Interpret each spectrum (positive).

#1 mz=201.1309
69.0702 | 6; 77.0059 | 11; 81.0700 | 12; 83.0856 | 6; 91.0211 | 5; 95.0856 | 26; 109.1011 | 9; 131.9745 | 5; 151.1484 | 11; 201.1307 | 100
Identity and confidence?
Composition C11H21OS+; not identified further. Confidence 0.99. It comes off at 183 s.
Assigned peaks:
- 201.1307 = C11H21OS+ (precursor)
- 151.1484 = C11H19+ (loss of H2OS)
- 109.1011 = C8H13+ (loss of C3H8OS)
- 95.0856 = C7H11+ (loss of C4H10OS)
- 91.0211 = C3H7OS+ (loss of C8H14)
- 83.0856 = C6H11+ (loss of C5H10OS)
- 81.0700 = C6H9+ (loss of C5H12OS)
- 77.0059 = C2H5OS+ (loss of C9H16)
- 69.0702 = C5H9+ (loss of C6H12OS)

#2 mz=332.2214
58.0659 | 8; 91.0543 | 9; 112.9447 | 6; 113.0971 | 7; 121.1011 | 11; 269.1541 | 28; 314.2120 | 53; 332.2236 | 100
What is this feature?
Composition C20H30NO3+; not identified further. Confidence 0.95. It comes off at 216 s.
Assigned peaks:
- 332.2236 = C20H30NO3+ (precursor)
- 314.2120 = C20H28NO2+ (loss of H2O)
- 269.1541 = C18H21O2+ (loss of C2H9NO)
- 121.1011 = C9H13+
- 113.0971 = C7H13O+
- 91.0543 = C7H7+
- 58.0659 = C3H8N+

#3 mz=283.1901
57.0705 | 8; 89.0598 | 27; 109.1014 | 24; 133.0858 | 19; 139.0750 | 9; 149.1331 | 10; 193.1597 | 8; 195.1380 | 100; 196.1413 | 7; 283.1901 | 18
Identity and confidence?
Likely formula C16H26O4 ([M+H]+, ion C16H27O4+). Confidence 0.91. It comes off at 251 s.
Assigned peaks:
- 283.1901 = C16H27O4+ (precursor)
- 195.1380 = C12H19O2+ (loss of C4H8O2)
- 193.1597 = C13H21O+ (loss of C3H6O3)
- 149.1331 = C11H17+ (loss of C5H10O4)
- 139.0750 = C8H11O2+ (loss of C8H16O2)
- 109.1014 = C8H13+ (loss of C8H14O4)
- 57.0705 = C4H9+

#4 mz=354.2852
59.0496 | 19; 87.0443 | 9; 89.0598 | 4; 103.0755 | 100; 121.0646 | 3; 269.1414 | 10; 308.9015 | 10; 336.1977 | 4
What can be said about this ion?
Likely formula C17H36O6 ([M+NH4]+, ion C17H40NO6+). Confidence 0.90. It comes off at 242 s.
Candidates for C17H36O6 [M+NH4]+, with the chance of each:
- CCCCOCCOCCOCOCCOCCOCCCC 0.42
- other 0.58
Assigned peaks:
- 103.0755 = C5H11O2+
- 89.0598 = C4H9O2+
- 87.0443 = C4H7O2+
- 59.0496 = C3H7O+

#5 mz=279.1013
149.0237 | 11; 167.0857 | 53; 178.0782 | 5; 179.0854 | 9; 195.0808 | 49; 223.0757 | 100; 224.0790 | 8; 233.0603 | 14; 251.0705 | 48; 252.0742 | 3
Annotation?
Likely formula C18H14O3 ([M+H]+, ion C18H15O3+). Confidence 0.96. It comes off at 261 s.
Candidates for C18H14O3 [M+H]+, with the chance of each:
- 2-ethoxy-3-phenylnaphthalene-1,4-dione, CCOC1=C(c2ccccc2)C(=O)c2ccccc2C1=O 0.34
- 2-ethoxy-6-phenylnaphthalene-1,4-dione, CCOC1=CC(=O)c2cc(-c3ccccc3)ccc2C1=O 0.12
- 2-(4-ethoxyphenyl)naphthalene-1,4-dione, CCOc1ccc(C2=CC(=O)c3ccccc3C2=O)cc1 0.05
- 2-ethoxy-5-phenylnaphthalene-1,4-dione, CCOC1=CC(=O)c2c(cccc2-c2ccccc2)C1=O 0.03
- other 0.46
Assigned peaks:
- 251.0705 = C16H11O3+ (loss of C2H4)
- 233.0603 = C16H9O2+ (loss of C2H6O)
- 223.0757 = C15H11O2+ (loss of C3H4O)
- 195.0808 = C14H11O+ (loss of C4H4O2)
- 179.0854 = C14H11+ (loss of C4H4O3)
- 167.0857 = C13H11+ (loss of C5H4O3)
- 149.0237 = C8H5O3+ (loss of C10H10)

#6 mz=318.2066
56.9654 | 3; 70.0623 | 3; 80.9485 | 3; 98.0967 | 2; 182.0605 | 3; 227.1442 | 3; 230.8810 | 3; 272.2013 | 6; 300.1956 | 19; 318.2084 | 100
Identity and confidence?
Composition C19H28NO3+; not identified further. Confidence 0.99. It comes off at 199 s.
Assigned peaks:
- 318.2084 = C19H28NO3+ (precursor)
- 300.1956 = C19H26NO2+ (loss of H2O)
- 272.2013 = C18H26NO+ (loss of CH2O2)
- 227.1442 = C16H19O+ (loss of C3H9NO2)
- 98.0967 = C6H12N+

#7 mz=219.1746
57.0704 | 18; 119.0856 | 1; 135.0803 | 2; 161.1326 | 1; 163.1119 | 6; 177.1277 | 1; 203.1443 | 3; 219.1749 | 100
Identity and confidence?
Composition C15H23O+; not identified further. Confidence 1.00. It comes off at 272 s.
Assigned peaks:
- 219.1749 = C15H23O+ (precursor)
- 203.1443 = C14H19O+ (loss of CH4)
- 177.1277 = C12H17O+ (loss of C3H6)
- 163.1119 = C11H15O+ (loss of C4H8)
- 161.1326 = C12H17+ (loss of C3H6O)
- 135.0803 = C9H11O+ (loss of C6H12)
- 119.0856 = C9H11+ (loss of C6H12O)
- 57.0704 = C4H9+ (loss of C11H14O)

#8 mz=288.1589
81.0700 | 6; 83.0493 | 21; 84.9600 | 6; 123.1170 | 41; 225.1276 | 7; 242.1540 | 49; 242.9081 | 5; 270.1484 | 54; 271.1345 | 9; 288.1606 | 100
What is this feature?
Composition C17H22NO3+; not identified further. Confidence 0.96. It comes off at 200 s.
Assigned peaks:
- 288.1606 = C17H22NO3+ (precursor)
- 271.1345 = C17H19O3+ (loss of NH3)
- 270.1484 = C17H20NO2+ (loss of H2O)
- 242.1540 = C16H20NO+ (loss of CH2O2)
- 225.1276 = C16H17O+ (loss of CH5NO2)
- 123.1170 = C9H15+ (loss of C8H7NO3)
- 83.0493 = C5H7O+
- 81.0700 = C6H9+

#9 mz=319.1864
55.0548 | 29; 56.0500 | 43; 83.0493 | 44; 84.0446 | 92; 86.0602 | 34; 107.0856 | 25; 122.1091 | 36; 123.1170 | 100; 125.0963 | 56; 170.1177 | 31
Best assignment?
Formula C14H26N2O6 ([M+H]+), rings plus double bonds: 3. No structure assigned. It comes off at 234 s.
Assigned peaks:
- 170.1177 = C9H16NO2+ (loss of C5H11NO4)
- 125.0963 = C8H13O+ (loss of C6H14N2O5)
- 123.1170 = C9H15+ (loss of C5H12N2O6)
- 107.0856 = C8H11+
- 86.0602 = C4H8NO+
- 84.0446 = C4H6NO+
- 83.0493 = C5H7O+
- 56.0500 = C3H6N+
- 55.0548 = C4H7+

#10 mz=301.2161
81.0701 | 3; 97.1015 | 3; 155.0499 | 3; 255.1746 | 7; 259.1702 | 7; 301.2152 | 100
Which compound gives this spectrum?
Composition C20H29O2+; not identified further. Confidence 0.99. It comes off at 266 s.
Assigned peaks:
- 301.2152 = C20H29O2+ (precursor)
- 259.1702 = C17H23O2+ (loss of C3H6)
- 255.1746 = C18H23O+ (loss of C2H6O)
- 155.0499 = C11H7O+ (loss of C9H22O)
- 97.1015 = C7H13+
- 81.0701 = C6H9+

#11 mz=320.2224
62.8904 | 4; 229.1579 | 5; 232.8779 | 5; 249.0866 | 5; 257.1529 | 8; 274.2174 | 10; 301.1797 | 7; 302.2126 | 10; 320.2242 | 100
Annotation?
Composition C19H30NO3+; not identified further. Confidence 0.97. It comes off at 197 s.
Candidates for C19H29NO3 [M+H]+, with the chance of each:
- CC12CCC(=O)NC1CCC1C2CCC2(C)C(C(=O)O)CCC12 0.16
- Dihydrotetrabenazine, COc1cc2c(cc1OC)C1CC(O)C(CC(C)C)CN1CC2 0.15
- other 0.69
Assigned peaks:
- 320.2242 = C19H30NO3+ (precursor)
- 302.2126 = C19H28NO2+ (loss of H2O)
- 274.2174 = C18H28NO+ (loss of CH2O2)
- 257.1529 = C17H21O2+ (loss of C2H9NO)
- 229.1579 = C16H21O+ (loss of C3H9NO2)

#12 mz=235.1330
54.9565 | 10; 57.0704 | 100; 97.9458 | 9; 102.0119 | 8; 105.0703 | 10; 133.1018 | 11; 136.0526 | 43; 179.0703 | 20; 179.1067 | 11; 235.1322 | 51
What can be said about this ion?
Composition C14H19O3+; not identified further. Confidence 0.99. It comes off at 225 s.
Assigned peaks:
- 235.1322 = C14H19O3+ (precursor)
- 179.1067 = C11H15O2+ (loss of C3H4O)
- 179.0703 = C10H11O3+ (loss of C4H8)
- 136.0526 = C8H8O2+•
- 133.1018 = C10H13+ (loss of C4H6O3)
- 105.0703 = C8H9+ (loss of C6H10O3)
- 57.0704 = C4H9+ (loss of C10H10O3)

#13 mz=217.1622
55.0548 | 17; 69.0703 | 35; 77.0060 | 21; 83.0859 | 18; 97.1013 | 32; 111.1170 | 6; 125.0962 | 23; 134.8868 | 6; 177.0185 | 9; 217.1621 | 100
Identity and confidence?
Likely formula C12H24OS ([M+H]+, ion C12H25OS+). Confidence 0.90. It comes off at 219 s.
Candidates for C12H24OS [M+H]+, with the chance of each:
- CCCCCCCCCCCC=S=O (in silico) 0.10
- other 0.90
Assigned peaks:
- 217.1621 = C12H25OS+ (precursor)
- 125.0962 = C8H13O+ (loss of C4H12S)
- 111.1170 = C8H15+ (loss of C4H10OS)
- 97.1013 = C7H13+ (loss of C5H12OS)
- 83.0859 = C6H11+ (loss of C6H14OS)
- 77.0060 = C2H5OS+ (loss of C10H20)
- 69.0703 = C5H9+ (loss of C7H16OS)
- 55.0548 = C4H7+ (loss of C8H18OS)

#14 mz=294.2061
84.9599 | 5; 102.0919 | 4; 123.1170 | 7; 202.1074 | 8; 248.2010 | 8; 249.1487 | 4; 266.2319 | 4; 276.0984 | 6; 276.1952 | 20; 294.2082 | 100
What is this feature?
Composition C17H28NO3+; not identified further. Confidence 0.98. It comes off at 185 s.
Assigned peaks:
- 294.2082 = C17H28NO3+ (precursor)
- 276.1952 = C17H26NO2+ (loss of H2O)
- 249.1487 = C15H21O3+ (loss of C2H7N)
- 248.2010 = C16H26NO+ (loss of CH2O2)
- 123.1170 = C9H15+ (loss of C8H13NO3)
- 102.0919 = C5H12NO+ (loss of C12H16O2)

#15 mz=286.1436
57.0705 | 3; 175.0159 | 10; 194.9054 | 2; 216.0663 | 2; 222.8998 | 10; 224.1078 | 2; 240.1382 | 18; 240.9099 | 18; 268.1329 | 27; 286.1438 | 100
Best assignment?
Composition C17H20NO3+; not identified further. Confidence 0.99. It comes off at 189 s.
Assigned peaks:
- 286.1438 = C17H20NO3+ (precursor)
- 268.1329 = C17H18NO2+ (loss of H2O)
- 240.1382 = C16H18NO+ (loss of CH2O2)
- 224.1078 = C15H14NO+ (loss of C2H6O2)
- 216.0663 = C12H10NO3+ (loss of C5H10)
- 57.0705 = C4H9+

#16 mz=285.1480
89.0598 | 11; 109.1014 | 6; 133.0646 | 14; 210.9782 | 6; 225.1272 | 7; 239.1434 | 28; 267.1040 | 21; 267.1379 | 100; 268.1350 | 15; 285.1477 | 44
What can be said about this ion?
Composition C18H21O3+; not identified further. Confidence 0.95. It comes off at 214 s.
Candidates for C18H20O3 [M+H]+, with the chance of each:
- CC12C=CC3=C4CCC(=O)C=C4CCC3C1CC(O)C2=O 0.30
- other 0.70
Assigned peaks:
- 285.1477 = C18H21O3+ (precursor)
- 267.1379 = C18H19O2+ (loss of H2O)
- 239.1434 = C17H19O+ (loss of CH2O2)
- 225.1272 = C16H17O+ (loss of C2H4O2)
- 133.0646 = C9H9O+ (loss of C9H12O2)
- 109.1014 = C8H13+ (loss of C10H8O3)

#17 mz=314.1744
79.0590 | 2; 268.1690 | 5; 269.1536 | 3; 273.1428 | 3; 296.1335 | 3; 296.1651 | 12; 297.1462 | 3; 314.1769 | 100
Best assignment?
Composition C19H24NO3+; not identified further. Confidence 0.91. It comes off at 194 s.
Assigned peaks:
- 314.1769 = C19H24NO3+ (precursor)
- 296.1651 = C19H22NO2+ (loss of H2O)
- 269.1536 = C18H21O2+ (loss of CH3NO)
- 268.1690 = C18H22NO+ (loss of CH2O2)

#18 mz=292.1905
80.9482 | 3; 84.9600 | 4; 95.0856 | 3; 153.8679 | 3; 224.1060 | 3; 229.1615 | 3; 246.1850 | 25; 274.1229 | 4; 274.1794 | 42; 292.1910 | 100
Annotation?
Composition C17H26NO3+; not identified further. Confidence 0.99. It comes off at 188 s.
Assigned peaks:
- 292.1910 = C17H26NO3+ (precursor)
- 274.1794 = C17H24NO2+ (loss of H2O)
- 246.1850 = C16H24NO+ (loss of CH2O2)
- 95.0856 = C7H11+ (loss of C10H15NO3)

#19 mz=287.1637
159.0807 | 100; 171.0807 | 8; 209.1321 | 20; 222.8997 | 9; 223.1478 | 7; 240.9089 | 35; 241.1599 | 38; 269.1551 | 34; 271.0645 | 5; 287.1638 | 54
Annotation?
Likely formula C18H22O3 ([M+H]+, ion C18H23O3+). Class: Prenol lipids. Confidence 0.93. It comes off at 225 s.
Candidates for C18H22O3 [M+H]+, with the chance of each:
- Cc1ccc2c(c1)C(=O)CC1C(C)(C(=O)O)CCCC21C 0.31
- Cc1ccc2c(c1)C1(C)CCCC(C)(C(=O)O)C1CC2=O (in silico) 0.04
- C=C1CC2C(C)(C(=O)O)CCCC2(C)c2cc(O)ccc21 0.04
- other 0.61
Assigned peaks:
- 287.1638 = C18H23O3+ (precursor)
- 269.1551 = C18H21O2+ (loss of H2O)
- 241.1599 = C17H21O+ (loss of CH2O2)
- 223.1478 = C17H19+ (loss of CH2O2 + H2O)
- 209.1321 = C16H17+ (loss of C2H6O3)
- 171.0807 = C12H11O+ (loss of C6H12O2)
- 159.0807 = C11H11O+ (loss of C7H12O2)

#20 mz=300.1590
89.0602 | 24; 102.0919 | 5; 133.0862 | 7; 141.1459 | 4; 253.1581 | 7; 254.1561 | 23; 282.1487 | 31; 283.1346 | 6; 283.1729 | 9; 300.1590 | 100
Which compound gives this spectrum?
Composition C18H22NO3+; not identified further. Confidence 1.00. It comes off at 207 s.
Assigned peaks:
- 300.1590 = C18H22NO3+ (precursor)
- 283.1346 = C18H19O3+ (loss of NH3)
- 282.1487 = C18H20NO2+ (loss of H2O)
- 102.0919 = C5H12NO+ (loss of C13H10O2)

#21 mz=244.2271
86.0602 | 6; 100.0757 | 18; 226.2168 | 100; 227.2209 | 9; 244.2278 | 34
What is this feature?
Likely formula C14H29NO2 ([M+H]+, ion C14H30NO2+). Confidence 0.95. It comes off at 185 s.
Assigned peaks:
- 244.2278 = C14H30NO2+ (precursor)
- 226.2168 = C14H28NO+ (loss of H2O)
- 100.0757 = C5H10NO+ (loss of C9H20O)
- 86.0602 = C4H8NO+ (loss of C10H22O)

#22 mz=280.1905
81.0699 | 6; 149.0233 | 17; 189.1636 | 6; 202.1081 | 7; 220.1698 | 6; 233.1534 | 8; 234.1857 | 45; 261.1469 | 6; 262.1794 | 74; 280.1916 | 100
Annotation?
Composition C16H26NO3+; not identified further. Confidence 0.98. It comes off at 191 s.
Assigned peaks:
- 280.1916 = C16H26NO3+ (precursor)
- 262.1794 = C16H24NO2+ (loss of H2O)
- 234.1857 = C15H24NO+ (loss of CH2O2)
- 233.1534 = C15H21O2+ (loss of CH5NO)
- 220.1698 = C14H22NO+ (loss of C2H4O2)
- 189.1636 = C14H21+ (loss of C2H5NO3)
- 149.0233 = C8H5O3+ (loss of C8H21N)
- 81.0699 = C6H9+ (loss of C10H17NO3)

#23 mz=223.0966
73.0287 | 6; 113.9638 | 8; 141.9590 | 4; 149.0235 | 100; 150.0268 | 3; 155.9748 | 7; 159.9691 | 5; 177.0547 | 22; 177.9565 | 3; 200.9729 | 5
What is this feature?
C12H14O4, seen as [M+H]+; assigned to Diethyl phthalate, CCOC(=O)c1ccccc1C(=O)OCC. Class: Benzene and substituted derivatives. Confidence 0.91. It comes off at 213 s.
Candidates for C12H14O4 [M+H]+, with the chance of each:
- Diethyl phthalate, CCOC(=O)c1ccccc1C(=O)OCC 0.91
- other 0.09
Assigned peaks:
- 177.0547 = C10H9O3+ (loss of C2H6O)
- 149.0235 = C8H5O3+ (loss of C4H10O)
- 73.0287 = C3H5O2+ (loss of C9H10O2)

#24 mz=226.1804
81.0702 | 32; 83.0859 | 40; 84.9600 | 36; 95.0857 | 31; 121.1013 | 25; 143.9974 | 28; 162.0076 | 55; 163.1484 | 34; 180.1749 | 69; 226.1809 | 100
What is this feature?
Composition C13H24NO2+; not identified further. Confidence 1.00. It comes off at 182 s.
Assigned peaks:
- 226.1809 = C13H24NO2+ (precursor)
- 180.1749 = C12H22N+ (loss of CH2O2)
- 163.1484 = C12H19+ (loss of CH5NO2)
- 121.1013 = C9H13+ (loss of C4H11NO2)
- 95.0857 = C7H11+ (loss of C6H13NO2)
- 83.0859 = C6H11+ (loss of C7H13NO2)
- 81.0702 = C6H9+ (loss of C7H15NO2)

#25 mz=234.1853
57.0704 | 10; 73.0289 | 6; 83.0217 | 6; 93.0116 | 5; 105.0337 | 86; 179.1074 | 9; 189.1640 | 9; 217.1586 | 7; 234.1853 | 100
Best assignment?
Composition C15H24NO+; not identified further. Class: Benzene and substituted derivatives. Confidence 1.00. It comes off at 251 s.
Assigned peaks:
- 234.1853 = C15H24NO+ (precursor)
- 217.1586 = C15H21O+ (loss of NH3)
- 189.1640 = C14H21+ (loss of CH3NO)
- 105.0337 = C7H5O+ (loss of C8H19N)
- 57.0704 = C4H9+ (loss of C11H15NO)

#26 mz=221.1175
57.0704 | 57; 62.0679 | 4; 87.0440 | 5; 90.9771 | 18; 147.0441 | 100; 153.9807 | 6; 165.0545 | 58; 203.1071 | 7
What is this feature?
Composition C13H17O3+; not identified further. Class: Cinnamic acids and derivatives. Confidence 1.00. It comes off at 249 s.
Assigned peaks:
- 203.1071 = C13H15O2+ (loss of H2O)
- 165.0545 = C9H9O3+ (loss of C4H8)
- 147.0441 = C9H7O2+ (loss of C4H10O)
- 87.0440 = C4H7O2+ (loss of C9H10O)
- 57.0704 = C4H9+ (loss of C9H8O3)

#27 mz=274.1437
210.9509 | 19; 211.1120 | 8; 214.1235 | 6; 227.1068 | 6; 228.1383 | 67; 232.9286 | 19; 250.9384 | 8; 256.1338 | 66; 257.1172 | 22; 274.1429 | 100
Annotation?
Composition C16H20NO3+; not identified further. Confidence 0.99. It comes off at 189 s.
Candidates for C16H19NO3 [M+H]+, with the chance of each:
- CC1CC23C4CCCN2C=CC(=O)C13C1CC4OC1=O 0.17
- other 0.83
Assigned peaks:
- 274.1429 = C16H20NO3+ (precursor)
- 257.1172 = C16H17O3+ (loss of NH3)
- 256.1338 = C16H18NO2+ (loss of H2O)
- 228.1383 = C15H18NO+ (loss of CH2O2)
- 227.1068 = C15H15O2+ (loss of CH5NO)
- 214.1235 = C14H16NO+ (loss of C2H4O2)
- 211.1120 = C15H15O+ (loss of CH5NO2)

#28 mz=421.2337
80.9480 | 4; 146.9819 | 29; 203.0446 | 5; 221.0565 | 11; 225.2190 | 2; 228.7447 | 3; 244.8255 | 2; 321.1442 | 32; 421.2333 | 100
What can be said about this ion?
Likely formula C18H39O7P ([M+Na]+, ion C18H39NaO7P+). Class: Organic phosphoric acids and derivatives. Confidence 0.99. It comes off at 272 s.
Candidates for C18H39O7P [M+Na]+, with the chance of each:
- Tri(butoxyethyl)phosphate, CCCCOCCOP(=O)(OCCOCCCC)OCCOCCCC 0.17
- other 0.83
Assigned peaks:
- 421.2333 = C18H39NaO7P+ (precursor)
- 321.1442 = C12H27NaO6P+ (loss of C6H12O)
- 203.0446 = C6H13NaO4P+
- 146.9819 = C2H5NaO4P+

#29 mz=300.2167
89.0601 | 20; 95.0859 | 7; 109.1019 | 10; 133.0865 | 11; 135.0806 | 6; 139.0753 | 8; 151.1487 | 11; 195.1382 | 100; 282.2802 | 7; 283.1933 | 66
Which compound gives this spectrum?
Likely formula C16H26O4 ([M+NH4]+, ion C16H30NO4+). Confidence 0.97. It comes off at 251 s.
Assigned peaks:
- 195.1382 = C12H19O2+ (loss of C4H11NO2)
- 151.1487 = C11H19+ (loss of C5H11NO4)
- 139.0753 = C8H11O2+ (loss of C8H19NO2)
- 135.0806 = C9H11O+ (loss of C7H19NO3)
- 109.1019 = C8H13+ (loss of C8H17NO4)
- 95.0859 = C7H11+

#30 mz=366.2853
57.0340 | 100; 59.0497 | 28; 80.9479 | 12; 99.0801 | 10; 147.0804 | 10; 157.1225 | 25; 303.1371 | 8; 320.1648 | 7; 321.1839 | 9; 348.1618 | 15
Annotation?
Likely formula C18H36O6 ([M+NH4]+, ion C18H40NO6+). Confidence 0.92. It comes off at 206 s.
Candidates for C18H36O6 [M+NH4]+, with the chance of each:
- C=CCOCC(C)OCC(C)OCC(C)OCC(C)OCC(C)O 0.38
- C=CCOC(C)COC(C)COC(C)COC(C)COC(C)CO 0.17
- CC1COC(C)COC(C)COC(C)COC(C)COC(C)CO1 0.16
- other 0.29
Assigned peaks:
- 157.1225 = C9H17O2+
- 147.0804 = C10H11O+
- 99.0801 = C6H11O+
- 59.0497 = C3H7O+
- 57.0340 = C3H5O+

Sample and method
Source given for the study: environmental samples
MS platform: Q Exactive
Study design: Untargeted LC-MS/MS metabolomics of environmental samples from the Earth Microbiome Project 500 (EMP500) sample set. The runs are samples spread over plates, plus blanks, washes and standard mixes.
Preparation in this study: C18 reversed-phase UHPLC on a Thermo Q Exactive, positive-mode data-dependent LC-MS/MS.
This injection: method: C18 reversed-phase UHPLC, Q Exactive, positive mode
Title: EMP 500 Metabolomics
Tags: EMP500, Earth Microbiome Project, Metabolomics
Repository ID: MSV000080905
